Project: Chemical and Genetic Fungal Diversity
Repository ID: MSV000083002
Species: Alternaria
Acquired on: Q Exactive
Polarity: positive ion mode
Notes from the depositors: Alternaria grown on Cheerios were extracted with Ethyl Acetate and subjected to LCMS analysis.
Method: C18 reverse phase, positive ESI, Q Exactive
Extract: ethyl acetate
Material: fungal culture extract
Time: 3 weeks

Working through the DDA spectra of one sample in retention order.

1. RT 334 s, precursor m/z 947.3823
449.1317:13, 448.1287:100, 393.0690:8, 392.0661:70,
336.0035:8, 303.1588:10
Not annotated.

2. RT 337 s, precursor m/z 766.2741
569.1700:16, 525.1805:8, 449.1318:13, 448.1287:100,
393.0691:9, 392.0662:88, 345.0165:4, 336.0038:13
Unknown.

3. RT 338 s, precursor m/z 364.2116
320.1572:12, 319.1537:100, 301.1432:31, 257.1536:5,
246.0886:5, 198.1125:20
The ion is C20H30NO5+.
Peak formulas, by exact mass: 198.1125 = C10H16NO3+; 257.1536 = C17H21O2+; 301.1432 = C18H21O4+ loss of C2H9NO; 319.1537 = C18H23O5+ loss of C2H7N

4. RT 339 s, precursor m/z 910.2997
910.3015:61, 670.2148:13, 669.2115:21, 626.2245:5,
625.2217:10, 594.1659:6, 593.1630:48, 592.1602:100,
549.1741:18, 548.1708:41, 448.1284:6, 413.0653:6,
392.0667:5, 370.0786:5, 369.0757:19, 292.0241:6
Not annotated.

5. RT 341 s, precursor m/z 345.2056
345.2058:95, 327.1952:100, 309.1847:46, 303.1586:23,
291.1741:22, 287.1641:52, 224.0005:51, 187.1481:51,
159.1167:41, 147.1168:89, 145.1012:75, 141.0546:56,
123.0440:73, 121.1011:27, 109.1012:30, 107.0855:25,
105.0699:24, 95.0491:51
The ion is C21H29O4+.
Peak formulas, by exact mass: 95.0491 = C6H7O+; 105.0699 = C8H9+; 107.0855 = C8H11+; 109.1012 = C8H13+; 121.1011 = C9H13+; 123.0440 = C7H7O2+; 141.0546 = C7H9O3+; 145.1012 = C11H13+; 147.1168 = C11H15+; 159.1167 = C12H15+; 187.1481 = C14H19+; 287.1641 = C18H23O3+ loss of C3H6O; 291.1741 = C21H23O+ loss of 3 H2O; 303.1586 = C18H23O4+ loss of C3H6; 309.1847 = C21H25O2+ loss of 2 H2O; 327.1952 = C21H27O3+ loss of H2O; 345.2058 = C21H29O4+ precursor

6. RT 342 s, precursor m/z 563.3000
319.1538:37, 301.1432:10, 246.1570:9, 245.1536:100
Unknown.

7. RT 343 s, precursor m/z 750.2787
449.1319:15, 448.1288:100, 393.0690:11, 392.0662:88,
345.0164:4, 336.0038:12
Unknown.

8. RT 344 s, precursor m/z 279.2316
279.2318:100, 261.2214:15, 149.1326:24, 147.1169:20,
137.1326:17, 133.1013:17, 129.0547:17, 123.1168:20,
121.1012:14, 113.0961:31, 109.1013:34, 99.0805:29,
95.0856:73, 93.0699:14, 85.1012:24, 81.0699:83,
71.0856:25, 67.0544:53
The ion is C18H31O2+.
Peak formulas, by exact mass: 67.0544 = C5H7+; 71.0856 = C5H11+; 81.0699 = C6H9+; 85.1012 = C6H13+; 93.0699 = C7H9+; 95.0856 = C7H11+; 99.0805 = C6H11O+; 109.1013 = C8H13+; 113.0961 = C7H13O+; 121.1012 = C9H13+; 123.1168 = C9H15+; 133.1013 = C10H13+; 137.1326 = C10H17+; 147.1169 = C11H15+; 149.1326 = C11H17+; 261.2214 = C18H29O+ loss of H2O; 279.2318 = C18H31O2+ precursor

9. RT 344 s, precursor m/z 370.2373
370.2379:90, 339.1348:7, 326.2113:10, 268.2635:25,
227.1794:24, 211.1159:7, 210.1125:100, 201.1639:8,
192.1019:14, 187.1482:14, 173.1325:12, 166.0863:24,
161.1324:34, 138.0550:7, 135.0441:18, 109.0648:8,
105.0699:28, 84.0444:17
The ion is C23H32NO3+.
Peak formulas, by exact mass: 84.0444 = C4H6NO+; 105.0699 = C8H9+; 109.0648 = C7H9O+; 135.0441 = C8H7O2+; 138.0550 = C7H8NO2+; 161.1324 = C12H17+; 166.0863 = C9H12NO2+; 173.1325 = C13H17+; 187.1482 = C14H19+; 192.1019 = C11H14NO2+; 201.1639 = C15H21+; 210.1125 = C11H16NO3+; 227.1794 = C17H23+; 326.2113 = C21H28NO2+ loss of C2H4O; 370.2379 = C23H32NO3+ precursor

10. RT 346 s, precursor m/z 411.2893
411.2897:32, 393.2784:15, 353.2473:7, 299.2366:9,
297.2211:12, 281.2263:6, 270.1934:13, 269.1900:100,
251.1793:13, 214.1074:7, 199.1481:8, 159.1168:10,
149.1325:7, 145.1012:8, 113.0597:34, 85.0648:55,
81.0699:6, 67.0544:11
The ion is C27H39O3+.
Peak formulas, by exact mass: 67.0544 = C5H7+; 81.0699 = C6H9+; 85.0648 = C5H9O+; 113.0597 = C6H9O2+; 145.1012 = C11H13+; 149.1325 = C11H17+; 159.1168 = C12H15+; 199.1481 = C15H19+; 251.1793 = C19H23+; 269.1900 = C19H25O+; 281.2263 = C21H29+; 297.2211 = C21H29O+; 299.2366 = C21H31O+; 353.2473 = C24H33O2+ loss of C3H6O; 393.2784 = C27H37O2+ loss of H2O; 411.2897 = C27H39O3+ precursor

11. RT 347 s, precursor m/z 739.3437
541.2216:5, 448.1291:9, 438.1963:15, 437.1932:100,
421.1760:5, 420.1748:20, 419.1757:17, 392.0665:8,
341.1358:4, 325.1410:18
Unknown.

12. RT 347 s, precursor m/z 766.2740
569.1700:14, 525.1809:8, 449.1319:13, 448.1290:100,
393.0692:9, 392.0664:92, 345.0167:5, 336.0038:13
No annotation.

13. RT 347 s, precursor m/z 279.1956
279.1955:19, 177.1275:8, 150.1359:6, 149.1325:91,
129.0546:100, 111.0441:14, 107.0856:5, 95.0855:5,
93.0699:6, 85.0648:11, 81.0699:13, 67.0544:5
The ion is C17H27O3+.
Peak formulas, by exact mass: 67.0544 = C5H7+; 81.0699 = C6H9+; 85.0648 = C5H9O+; 93.0699 = C7H9+; 95.0855 = C7H11+; 107.0856 = C8H11+; 111.0441 = C6H7O2+; 129.0546 = C6H9O3+; 149.1325 = C11H17+; 177.1275 = C12H17O+; 279.1955 = C17H27O3+ precursor

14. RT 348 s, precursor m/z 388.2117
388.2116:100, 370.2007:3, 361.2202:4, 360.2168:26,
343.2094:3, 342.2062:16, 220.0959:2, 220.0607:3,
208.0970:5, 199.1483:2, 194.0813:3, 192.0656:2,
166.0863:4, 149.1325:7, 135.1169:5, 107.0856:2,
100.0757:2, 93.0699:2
The ion is C22H30NO5+.
Peak formulas, by exact mass: 93.0699 = C7H9+; 100.0757 = C5H10NO+; 107.0856 = C8H11+; 135.1169 = C10H15+; 149.1325 = C11H17+; 166.0863 = C9H12NO2+; 192.0656 = C10H10NO3+; 194.0813 = C10H12NO3+; 199.1483 = C15H19+; 208.0970 = C11H14NO3+; 220.0607 = C11H10NO4+; 342.2062 = C21H28NO3+ loss of CH2O2; 360.2168 = C21H30NO4+ loss of CO; 370.2007 = C22H28NO4+ loss of H2O; 388.2116 = C22H30NO5+ precursor

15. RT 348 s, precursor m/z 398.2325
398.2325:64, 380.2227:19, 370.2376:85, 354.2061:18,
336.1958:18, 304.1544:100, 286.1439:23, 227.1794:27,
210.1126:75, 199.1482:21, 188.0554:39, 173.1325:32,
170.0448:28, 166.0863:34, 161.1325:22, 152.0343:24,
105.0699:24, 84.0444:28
The ion is C24H32NO4+.
Peak formulas, by exact mass: 84.0444 = C4H6NO+; 105.0699 = C8H9+; 152.0343 = C7H6NO3+; 161.1325 = C12H17+; 166.0863 = C9H12NO2+; 170.0448 = C7H8NO4+; 173.1325 = C13H17+; 199.1482 = C15H19+; 210.1126 = C11H16NO3+; 227.1794 = C17H23+; 286.1439 = C17H20NO3+; 304.1544 = C17H22NO4+ loss of C7H10; 336.1958 = C22H26NO2+ loss of C2H6O2; 354.2061 = C22H28NO3+ loss of C2H4O; 370.2376 = C23H32NO3+ loss of CO; 380.2227 = C24H30NO3+ loss of H2O; 398.2325 = C24H32NO4+ precursor

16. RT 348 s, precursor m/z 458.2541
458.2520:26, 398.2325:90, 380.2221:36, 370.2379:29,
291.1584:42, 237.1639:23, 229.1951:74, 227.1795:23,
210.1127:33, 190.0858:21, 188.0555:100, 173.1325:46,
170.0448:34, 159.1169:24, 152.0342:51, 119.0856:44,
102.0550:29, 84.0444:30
C26H36NO6+; most likely C26H35NO6 as [M+H]+. No structure assigned.
Peak formulas, by exact mass: 84.0444 = C4H6NO+; 102.0550 = C4H8NO2+; 119.0856 = C9H11+; 152.0342 = C7H6NO3+; 159.1169 = C12H15+; 170.0448 = C7H8NO4+; 173.1325 = C13H17+; 188.0555 = C7H10NO5+; 190.0858 = C11H12NO2+; 210.1127 = C11H16NO3+; 227.1795 = C17H23+; 229.1951 = C17H25+; 237.1639 = C18H21+; 291.1584 = C17H23O4+; 370.2379 = C23H32NO3+ loss of C3H4O3; 380.2221 = C24H30NO3+ loss of C2H6O3; 398.2325 = C24H32NO4+ loss of C2H4O2; 458.2520 = C26H36NO6+ precursor

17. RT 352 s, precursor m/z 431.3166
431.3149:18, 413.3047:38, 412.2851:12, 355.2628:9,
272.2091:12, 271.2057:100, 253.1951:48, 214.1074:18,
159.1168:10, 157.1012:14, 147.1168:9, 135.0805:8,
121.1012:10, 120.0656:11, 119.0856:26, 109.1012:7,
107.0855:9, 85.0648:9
C27H43O4+; most likely C27H42O4 as [M+H]+. No structure assigned.
Peak formulas, by exact mass: 85.0648 = C5H9O+; 107.0855 = C8H11+; 109.1012 = C8H13+; 119.0856 = C9H11+; 121.1012 = C9H13+; 135.0805 = C9H11O+; 147.1168 = C11H15+; 157.1012 = C12H13+; 159.1168 = C12H15+; 253.1951 = C19H25+; 271.2057 = C19H27O+; 355.2628 = C24H35O2+ loss of C3H8O2; 413.3047 = C27H41O3+ loss of H2O; 431.3149 = C27H43O4+ precursor

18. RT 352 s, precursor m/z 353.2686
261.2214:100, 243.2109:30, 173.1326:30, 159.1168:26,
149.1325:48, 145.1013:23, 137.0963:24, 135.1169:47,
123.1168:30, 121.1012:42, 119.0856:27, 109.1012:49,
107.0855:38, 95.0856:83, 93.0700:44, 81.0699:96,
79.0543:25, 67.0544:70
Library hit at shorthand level: MG 18:3 | C21H36O4 | [M+H]+. Double-bond position and branching are not determined.
Peak formulas, by exact mass: 67.0544 = C5H7+; 79.0543 = C6H7+; 81.0699 = C6H9+; 93.0700 = C7H9+; 95.0856 = C7H11+; 107.0855 = C8H11+; 109.1012 = C8H13+; 119.0856 = C9H11+; 121.1012 = C9H13+; 123.1168 = C9H15+; 135.1169 = C10H15+; 145.1013 = C11H13+; 149.1325 = C11H17+; 159.1168 = C12H15+; 173.1326 = C13H17+; 243.2109 = C18H27+; 261.2214 = C18H29O+ loss of C3H8O3

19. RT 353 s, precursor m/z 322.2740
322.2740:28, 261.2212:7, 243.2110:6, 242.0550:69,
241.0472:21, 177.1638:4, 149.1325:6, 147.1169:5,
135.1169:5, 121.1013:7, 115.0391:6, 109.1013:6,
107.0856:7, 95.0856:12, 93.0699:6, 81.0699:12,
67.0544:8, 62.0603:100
NAE 18:3, C20H35NO2, [M+H]+; N-acylethanolamine by its class-specific fragments.
Peak formulas, by exact mass: 62.0603 = C2H8NO+; 67.0544 = C5H7+; 81.0699 = C6H9+; 93.0699 = C7H9+; 95.0856 = C7H11+; 107.0856 = C8H11+; 109.1013 = C8H13+; 121.1013 = C9H13+; 135.1169 = C10H15+; 147.1169 = C11H15+; 149.1325 = C11H17+; 177.1638 = C13H21+; 243.2110 = C18H27+ loss of C2H9NO2; 261.2212 = C18H29O+ loss of C2H7NO; 322.2740 = C20H36NO2+ precursor

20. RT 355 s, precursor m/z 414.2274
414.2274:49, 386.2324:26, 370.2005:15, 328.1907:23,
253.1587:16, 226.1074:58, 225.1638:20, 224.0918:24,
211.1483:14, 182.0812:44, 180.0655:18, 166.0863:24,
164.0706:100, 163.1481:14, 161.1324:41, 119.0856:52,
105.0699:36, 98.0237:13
The ion is C24H32NO5+.
Peak formulas, by exact mass: 98.0237 = C4H4NO2+; 105.0699 = C8H9+; 119.0856 = C9H11+; 161.1324 = C12H17+; 163.1481 = C12H19+; 164.0706 = C9H10NO2+; 166.0863 = C9H12NO2+; 180.0655 = C9H10NO3+; 182.0812 = C9H12NO3+; 211.1483 = C16H19+; 224.0918 = C11H14NO4+; 225.1638 = C17H21+; 226.1074 = C11H16NO4+; 253.1587 = C18H21O+; 328.1907 = C20H26NO3+ loss of C4H6O2; 370.2005 = C22H28NO4+ loss of C2H4O; 386.2324 = C23H32NO4+ loss of CO; 414.2274 = C24H32NO5+ precursor
